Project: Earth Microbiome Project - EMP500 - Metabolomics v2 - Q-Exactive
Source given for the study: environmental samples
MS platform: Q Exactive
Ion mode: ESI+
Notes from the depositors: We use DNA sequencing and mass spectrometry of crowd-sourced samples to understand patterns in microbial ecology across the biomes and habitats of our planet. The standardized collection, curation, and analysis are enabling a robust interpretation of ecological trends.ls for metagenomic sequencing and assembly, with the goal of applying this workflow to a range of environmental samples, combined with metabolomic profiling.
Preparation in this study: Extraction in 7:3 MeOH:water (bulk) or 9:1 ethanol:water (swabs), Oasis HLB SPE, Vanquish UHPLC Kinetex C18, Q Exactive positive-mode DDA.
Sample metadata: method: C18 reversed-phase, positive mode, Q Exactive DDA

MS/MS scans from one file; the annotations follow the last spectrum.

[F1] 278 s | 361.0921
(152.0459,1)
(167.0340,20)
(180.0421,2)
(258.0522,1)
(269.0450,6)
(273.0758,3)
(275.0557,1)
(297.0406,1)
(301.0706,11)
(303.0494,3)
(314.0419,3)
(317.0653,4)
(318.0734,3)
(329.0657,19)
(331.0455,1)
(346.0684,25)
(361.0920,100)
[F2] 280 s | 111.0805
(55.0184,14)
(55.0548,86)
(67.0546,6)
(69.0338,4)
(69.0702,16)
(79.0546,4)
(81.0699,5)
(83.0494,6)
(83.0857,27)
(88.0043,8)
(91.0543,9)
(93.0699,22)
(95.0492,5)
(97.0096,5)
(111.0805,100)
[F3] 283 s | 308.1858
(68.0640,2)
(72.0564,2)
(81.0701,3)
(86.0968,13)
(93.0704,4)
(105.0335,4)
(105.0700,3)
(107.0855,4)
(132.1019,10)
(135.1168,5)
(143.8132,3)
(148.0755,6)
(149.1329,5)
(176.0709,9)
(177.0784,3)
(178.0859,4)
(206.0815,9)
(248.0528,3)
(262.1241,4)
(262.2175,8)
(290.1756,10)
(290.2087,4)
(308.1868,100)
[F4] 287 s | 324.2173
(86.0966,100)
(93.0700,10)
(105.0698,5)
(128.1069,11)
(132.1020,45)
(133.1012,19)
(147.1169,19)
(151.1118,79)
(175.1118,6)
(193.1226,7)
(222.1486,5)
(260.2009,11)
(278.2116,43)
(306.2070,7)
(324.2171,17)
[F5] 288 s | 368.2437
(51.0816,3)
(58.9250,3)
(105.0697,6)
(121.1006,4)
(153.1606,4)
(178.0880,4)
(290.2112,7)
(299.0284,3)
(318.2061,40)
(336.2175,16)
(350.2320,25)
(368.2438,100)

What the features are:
F1 (361.0921): Ion C18H17O8+, likely [M+H]+ of C18H16O8; structure open.
F2 (111.0805): Composition C7H11O+; not identified further.
Candidates for C7H12O2 [M+H-H2O]+, with the chance of each: 0.13 2-heptenoic acid, CCCCC=CC(=O)O; 0.06 5-propyloxolan-2-one, CCCC1CCC(=O)O1; 0.81 something else
F3 (308.1858): Composition C17H26NO4+; not identified further.
Candidates for C17H25NO4 [M+H]+, with the chance of each: 0.06 5-(decanoylamino)-2-hydroxybenzoic acid, CCCCCCCCCC(=O)Nc1ccc(O)c(C(=O)O)c1; 0.05 Cordypyridone D, COn1ccc2c(c1=O)C1C(C)C(O)C(C)CC1(C)C(C)O2; 0.03 C#CCCCCC(=O)N(C(=O)C1CC1)C(C(=O)O)C(C)CC (in silico); 0.86 something else
F4 (324.2173): Neutral formula C18H29NO4 ([M+H]+); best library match JA-L-Ile, SMILES CCC=CCC1C(=O)CCC1CC(=O)NC(C(=O)O)C(C)CC. Isomers are not excluded. Class: Organic acids and derivatives > Carboxylic acids and derivatives.
F5 (368.2437): Peaks explained: 350.2320 C20H32NO4+, 318.2061 C19H28NO3+. Ion C20H34NO5+, likely [M+H]+ of C20H33NO5; structure open. Estimated probability 0.73.
Candidates for C20H33NO5 [M+H]+, with the chance of each: 0.07 CCC(OC)C(C)=CCC(C=C1CN2CCCC2C(C)(O)C1O)C(=O)O (in silico); 0.04 COC1CCC2CC3C4CC5OCOC5CC4CC(O)N3CC2C1OC; 0.03 COC(=O)CC(=O)CCCCCCCCCC1CCC2C(C)OC(=O)N12; 0.03 COC1CC2CCN(C)C3C(=O)C4CCC(OC)C(OC)C4C(C1O)C23; 0.83 something else
